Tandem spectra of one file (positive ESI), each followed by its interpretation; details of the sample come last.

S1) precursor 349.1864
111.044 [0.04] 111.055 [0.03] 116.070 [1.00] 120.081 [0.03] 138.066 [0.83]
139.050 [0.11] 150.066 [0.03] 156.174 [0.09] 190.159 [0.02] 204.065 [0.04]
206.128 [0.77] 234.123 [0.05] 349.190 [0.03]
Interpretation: Ion C17H25N4O4+, likely [M+H]+ of C17H24N4O4; structure open. Estimated probability 0.93. Eluted at 177 s.
Peak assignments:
- 116.070 C5H10NO2+
- 138.066 C6H8N3O+
- 139.050 C6H7N2O2+
- 204.065 C11H10NO3+
- 206.128 C11H16N3O+
- 234.123 C12H16N3O2+
- 349.190 C17H25N4O4+ precursor

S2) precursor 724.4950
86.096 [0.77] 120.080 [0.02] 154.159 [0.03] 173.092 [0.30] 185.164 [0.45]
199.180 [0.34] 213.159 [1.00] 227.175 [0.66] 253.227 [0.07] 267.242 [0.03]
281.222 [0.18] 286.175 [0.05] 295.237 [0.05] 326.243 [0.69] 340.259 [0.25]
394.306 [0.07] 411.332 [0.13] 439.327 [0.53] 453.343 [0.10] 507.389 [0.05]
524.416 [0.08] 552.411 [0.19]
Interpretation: Ion C36H66N7O8+, likely [M+H]+ of C36H65N7O8; structure open. Estimated probability 0.97. Eluted at 178 s.
Peak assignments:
- 86.096 C5H12N+
- 173.092 C7H13N2O3+
- 185.164 C10H21N2O+
- 199.180 C11H23N2O+
- 213.159 C11H21N2O2+
- 227.175 C12H23N2O2+
- 253.227 C15H29N2O+
- 281.222 C16H29N2O2+
- 286.175 C13H24N3O4+
- 295.237 C17H31N2O2+
- 326.243 C17H32N3O3+
- 340.259 C18H34N3O3+
- 394.306 C22H40N3O3+
- 411.332 C22H43N4O3+
- 552.411 C29H54N5O5+

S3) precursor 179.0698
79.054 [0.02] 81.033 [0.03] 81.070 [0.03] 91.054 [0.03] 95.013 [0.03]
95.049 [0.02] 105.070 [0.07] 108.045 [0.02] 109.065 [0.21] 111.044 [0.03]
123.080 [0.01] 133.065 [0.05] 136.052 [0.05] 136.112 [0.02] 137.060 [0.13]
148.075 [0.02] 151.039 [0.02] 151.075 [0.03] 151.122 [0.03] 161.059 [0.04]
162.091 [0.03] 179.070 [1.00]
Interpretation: Ion C10H11O3+, likely [M+H]+ of C10H10O3; structure open. Estimated probability 0.74. Eluted at 178 s.
Peak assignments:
- 79.054 C6H7+
- 81.033 C5H5O+ loss of C5H6O2
- 81.070 C6H9+ loss of C4H2O3
- 91.054 C7H7+ loss of C3H4O3
- 95.013 C5H3O2+ loss of C5H8O
- 95.049 C6H7O+ loss of C4H4O2
- 105.070 C8H9+ loss of C2H2O3
- 109.065 C7H9O+ loss of C3H2O2
- 111.044 C6H7O2+ loss of C4H4O
- 123.080 C8H11O+ loss of C2O2
- 133.065 C9H9O+ loss of CH2O2
- 136.052 C8H8O2+•
- 137.060 C8H9O2+ loss of C2H2O
- 151.039 C8H7O3+ loss of C2H4
- 151.075 C9H11O2+ loss of CO
- 161.059 C10H9O2+ loss of H2O
- 179.070 C10H11O3+ precursor

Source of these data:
Acquired on: Q Exactive
Study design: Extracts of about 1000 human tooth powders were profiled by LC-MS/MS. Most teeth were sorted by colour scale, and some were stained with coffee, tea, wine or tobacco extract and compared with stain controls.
Sample metadata: extract: methanol-water (1:1); material: coffee stain extract; run type: standard; method: C18 reverse phase, ESI positive, Q Exactive
Dataset: phase2 1000 teeth
